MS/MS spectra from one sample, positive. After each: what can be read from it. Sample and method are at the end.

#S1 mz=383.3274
232.1204/35 348.2471/32 348.2893/374(C22H38NO2+ (H2O + NH3 lost)) 349.2915/85 365.3162/999(C22H41N2O2+ (H2O lost)) 366.3182/152 383.3269/292(precursor)
Likely formula C22H42N2O3 ([M+H]+, ion C22H43N2O3+). tR 4.8 min.

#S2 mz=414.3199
83.0890/25 85.0293/167(C4H5O2+) 97.1024/35(C7H13+) 102.0585/17 112.0236/16(CH6NO5+) 127.0470/19 135.1180/33(C10H15+) 137.0528/15 137.1000/19 143.0938/15 144.1032/65(C7H14NO2+) 147.1199/16 151.1157/18 159.1095/19 161.0852/15 175.1446/36 182.1089/20 187.1515/16 210.0982/17 211.1505/23 221.1540/25(C14H21O2+) 231.1794/16 249.1075/18 253.1964/21 255.1480/23 256.2202/19 270.1945/24 295.1813/20 317.1402/16 377.2805/20 394.3036/17 395.3038/32 412.2575/16 412.3139/51 412.3828/16 414.3222/999(precursor)
Lipid: CAR 16:1;O (C23H43NO5, [M+H]+). The places of the oxygens and of any double bond are not determined. tR 5.1 min.

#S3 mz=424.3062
119.0852/109(C9H11+) 121.1033/59 123.0451/61(C7H7O2+) 123.0783/56 143.0856/86(C11H11+) 145.1012/106(C11H13+) 149.1337/61(C11H17+) 157.1016/60(C12H13+) 159.1171/76(C12H15+) 197.1292/54 211.1484/57(C16H19+) 213.1620/129 227.1413/96(C16H19O+) 243.1390/102 244.1420/69 245.1582/78 253.1621/54 271.1668/143 307.2401/205(C23H31+) 317.2308/77(C17H33O5+) 335.2366/261(C24H31O+ (H11NO4 lost)) 336.2453/68 353.2489/999(C24H33O2+ (H9NO3 lost)) 354.2486/198 369.2430/100 371.2573/560(C24H35O3+ (2 H2O + NH3 lost)) 372.2576/95 387.2554/82 389.2712/711(C24H37O4+ (H2O + NH3 lost)) 390.2760/154 406.2621/76 407.2793/746(C24H39O5+ (NH3 lost)) 408.2731/142(C23H38NO5+ (CH4 lost)) 422.2881/113 422.3184/58 424.3042/266(precursor)
Likely formula C24H38O5 ([M+NH4]+, ion C24H42NO5+). Likely class: Steroids and steroid derivatives. tR 4.8 min.
Candidates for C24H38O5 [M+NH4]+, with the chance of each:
7-Ketodeoxycholic acid, CC(CCC(=O)O)C1CCC2C3C(=O)CC4CC(O)CCC4(C)C3CC(O)C12C 30%
3alpha,12beta-Dihydroxy-11-oxo-5beta-cholan-24-oic Acid, CC(CCC(=O)O)C1CCC2C3CCC4CC(O)CCC4(C)C3C(=O)C(O)C12C 4%
not listed 66%

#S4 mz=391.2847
107.0845/31(C8H11+) 119.0853/102(C9H11+) 133.1021/56(C10H13+) 145.1016/94(C11H13+) 147.1165/160(C11H15+) 157.1004/35(C12H13+) 159.1174/47(C12H15+) 161.1335/74(C12H17+) 175.1466/41 207.1382/116(C13H19O2+) 211.1461/63 213.1640/42(C16H21+) 231.1759/42(C16H23O+) 247.1705/77(C16H23O2+) 249.1833/33 259.1669/42 261.1854/44(C17H25O2+) 337.2572/64 355.2624/495(C24H35O2+ (2 H2O lost)) 356.2661/109 373.2742/999(C24H37O3+ (H2O lost)) 374.2768/207 391.2857/93(precursor)
Tentative: cholic acid (C24H40O5, [M+H-H2O]+), C1C(O)CCC2(C)C1CC(O)C1C2CC(O)C2(C)C(C(C)CCC(=O)O)CCC12, or a close isomer. tR 4.5 min.

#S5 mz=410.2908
111.0804/58(C7H11O+) 119.0854/48(C9H11+) 126.0936/63 145.1060/62 147.1124/59 149.1353/60 168.0927/51 169.0997/50 171.1105/47 179.1509/53 185.1328/115(C14H17+) 195.1184/51(C15H15+) 215.1439/46(C15H19O+) 233.1568/50 237.1750/46 279.2149/104(C14H31O5+) 293.2279/45(C22H29+) 295.2042/77(C21H27O+) 297.0721/46 315.0815/84 321.2167/61 324.0815/47 339.2296/332(C23H31O2+ (H9NO3 lost)) 340.2339/54 354.2655/52(C20H36NO4+ (C3H4O lost)) 355.2637/131 357.2419/999(C23H33O3+ (2 H2O + NH3 lost)) 358.2475/310 373.2699/60 375.2492/159 376.2566/103 395.3051/73 408.2511/65 408.2820/95 408.3430/58 410.2918/410(precursor)
Composition C23H40NO5+; not identified further. Likely class: Steroids and steroid derivatives. tR 4.7 min.

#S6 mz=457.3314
81.0698/263(C6H9+) 95.0865/390(C7H11+) 105.0730/271 107.0865/358(C8H11+) 119.0852/682(C9H11+) 121.0637/321(C8H9O+) 121.1008/292(C9H13+) 133.0989/341 142.0771/321 145.1004/304(C11H13+) 161.1304/428 173.1335/341(C13H17+) 175.1479/662(C13H19+) 177.1650/271(C13H21+) 187.1518/522 189.1653/625(C14H21+) 193.1606/259 201.1625/333(C15H21+) 215.1421/386(C15H19O+) 219.1740/308(C15H23O+) 231.1765/263 235.1337/300(C14H19O3+) 237.1491/806(C14H21O3+) 245.1533/259(C16H21O2+) 251.1610/247 273.1848/530(C18H25O2+) 291.1932/428(C18H27O3+) 393.3164/263(C28H41O+ (CH2O2 + H2O lost)) 403.3007/395(C29H39O+ (3 H2O lost)) 421.3161/679 422.3123/263 427.3211/312(C28H43O3+ (CH2O lost)) 439.3186/999(C29H43O3+ (H2O lost)) 440.3348/337 455.2989/292 457.3334/958(precursor)
Composition C29H45O4+; not identified further. tR 4.7 min.

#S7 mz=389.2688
121.1017/45(C9H13+) 125.0946/45 133.1001/105(C10H13+) 135.1144/48 145.1037/82 147.1162/49(C11H15+) 159.1178/91(C12H15+) 171.1171/50(C13H15+) 175.1123/63(C12H15O+) 183.1167/98(C14H15+) 195.1330/54 197.1334/96(C15H17+) 199.1467/77(C15H19+) 211.1445/55 213.1665/90 217.1556/45 225.1601/73 231.1723/43 243.1382/195(C16H19O2+) 245.1552/87(C16H21O2+) 265.1931/47 271.1697/102(C18H23O2+) 297.1855/50 307.2391/125 311.2014/63(C21H27O2+ (C3H10O2 lost)) 317.2273/77(C24H29+ (H8O4 lost)) 335.2348/191(C24H31O+ (3 H2O lost)) 336.2432/43 353.2468/999(C24H33O2+ (2 H2O lost)) 354.2531/186 355.2572/125 371.2584/600(C24H35O3+ (H2O lost)) 372.2631/87 373.2735/81 387.2572/68 389.2702/466(precursor)
Composition C24H37O4+; not identified further. Likely class: Steroids and steroid derivatives. tR 4.8 min.

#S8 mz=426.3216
85.0288/55 119.0850/61(C9H11+) 121.0989/39 131.0841/46 133.1040/33 135.1153/88 144.1004/39 145.0991/39 147.1101/38 149.1331/45 159.1165/49(C12H15+) 161.1279/61 177.1676/41 187.1490/82 195.1418/71 199.1401/37 201.1715/34 213.1625/54(C16H21+) 214.1623/34 227.1825/41 261.1848/59 286.2032/35 313.2190/56 319.2465/47(C17H35O5+) 337.2519/93(C24H33O+ (H11NO4 lost)) 338.2563/49 355.2633/999(C24H35O2+ (H9NO3 lost)) 356.2660/176 357.2736/46 373.2728/717(C24H37O3+ (2 H2O + NH3 lost)) 374.2771/84 391.2844/298(C24H39O4+ (H2O + NH3 lost)) 393.2825/53 409.3479/50 424.3066/60 426.3225/313(precursor)
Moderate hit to cholic acid, CC(CCC(=O)O)C1CCC2C3C(O)CC4CC(O)CCC4(C)C3CC(O)C12C; C24H40O5 as [M+NH4]+. The formula is firmer than the structure. (Lipids and lipid-like molecules / Steroids and steroid derivatives). tR 5.0 min.

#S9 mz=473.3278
93.0699/67(C7H9+) 95.0842/78 135.1163/168(C10H15+) 147.1174/107(C11H15+) 148.1228/79 159.1135/96 161.1316/148(C12H17+) 173.1335/248(C13H17+) 175.1131/81(C12H15O+) 176.1507/70 177.1238/71 187.1468/94(C14H19+) 189.1299/108 191.1462/81 201.1681/165 202.1228/91 203.1481/141 207.1331/79 209.1331/94(C16H17+) 218.1583/73 229.2021/78 237.1513/143 245.1559/75 397.2751/240(C26H37O3+ (C3H8O2 lost)) 409.3104/89(C28H41O2+ (CH2O2 + H2O lost)) 411.3240/73(C28H43O2+ (CH2O3 lost)) 427.3217/73(C28H43O3+ (CH2O2 lost)) 429.3386/122(C28H45O3+ (CO2 lost)) 431.2850/108 437.3036/259(C29H41O3+ (2 H2O lost)) 453.3164/82 455.3179/695(C29H43O4+ (H2O lost)) 456.3177/223 471.3143/140 471.3429/143 473.3257/999(precursor)
Composition C29H45O5+; not identified further. tR 5.0 min.

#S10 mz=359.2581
131.0841/33 133.1007/54(C10H13+) 145.1015/40 147.1164/35 159.1176/45(C12H15+) 161.1298/32 171.1163/83(C13H15+) 173.1327/32 187.1491/43(C14H19+) 199.1487/58(C15H19+) 211.1474/32 213.1285/59(C15H17O+) 213.1634/43(C16H21+) 227.1802/34 231.1403/90 239.1787/75(C18H23+) 247.1717/33 254.2023/45 281.2269/33 323.2390/103(C23H31O+ (2 H2O lost)) 341.1963/43 341.2475/999(C23H33O2+ (H2O lost)) 342.2496/224 359.2578/324(precursor)
Composition C23H35O3+; not identified further. Likely class: Steroids and steroid derivatives. tR 4.7 min.

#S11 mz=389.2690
95.0875/57 133.1023/90(C10H13+) 141.0912/45(C8H13O2+) 157.1025/55(C12H13+) 159.1166/68(C12H15+) 173.1354/45 177.1251/53 183.1171/65(C14H15+) 185.1324/59(C14H17+) 187.1158/61 197.1337/67(C15H17+) 199.1495/102(C15H19+) 207.1187/51 210.1365/48 211.1447/79 225.1248/47 227.1419/88(C16H19O+) 233.1510/53 235.1456/47 243.1401/79(C16H19O2+) 243.1770/46 245.1546/135(C16H21O2+) 271.1683/126(C18H23O2+) 281.1946/48 307.2377/58 311.2041/51 317.2277/115(C24H29+ (H8O4 lost)) 335.2360/408(C24H31O+ (3 H2O lost)) 336.2390/77 353.2472/999(C24H33O2+ (2 H2O lost)) 354.2521/176 355.2610/119 371.2581/511(C24H35O3+ (H2O lost)) 372.2613/131 373.2714/93 389.2689/710(precursor)
Composition C24H37O4+; not identified further. Likely class: Steroids and steroid derivatives. tR 4.8 min.

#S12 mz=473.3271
97.0647/86(C6H9O+) 119.0863/48(C9H11+) 121.1011/43(C9H13+) 133.0999/58(C10H13+) 135.1188/40 145.1013/71(C11H13+) 149.1326/31(C11H17+) 157.1017/35(C12H13+) 159.1171/172(C12H15+) 161.1332/82(C12H17+) 163.1475/37(C12H19+) 171.1174/42(C13H15+) 173.1332/161(C13H17+) 175.1498/49 185.1382/32 187.1463/34 189.1641/33(C14H21+) 191.1435/34(C13H19O+) 193.1593/41(C13H21O+) 199.1480/86(C15H19+) 201.1650/44(C15H21+) 203.1454/35 203.1804/34(C15H23+) 213.1617/47 217.1584/37(C15H21O+) 219.1372/50(C14H19O2+) 219.1758/52(C15H23O+) 397.2729/171(C26H37O3+ (C3H8O2 lost)) 398.2787/85 437.3051/93(C29H41O3+ (2 H2O lost)) 438.3111/29 455.3164/472(C29H43O4+ (H2O lost)) 456.3194/159 471.3055/44 471.3502/43 473.3266/999(precursor)
Composition C29H45O5+; not identified further. tR 5.0 min.

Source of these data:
Species: Mus musculus
Mass spectrometer: Bruker impact HD (Q-TOF)
Sample metadata: time: embryonic day 17.5; material: cecum
Data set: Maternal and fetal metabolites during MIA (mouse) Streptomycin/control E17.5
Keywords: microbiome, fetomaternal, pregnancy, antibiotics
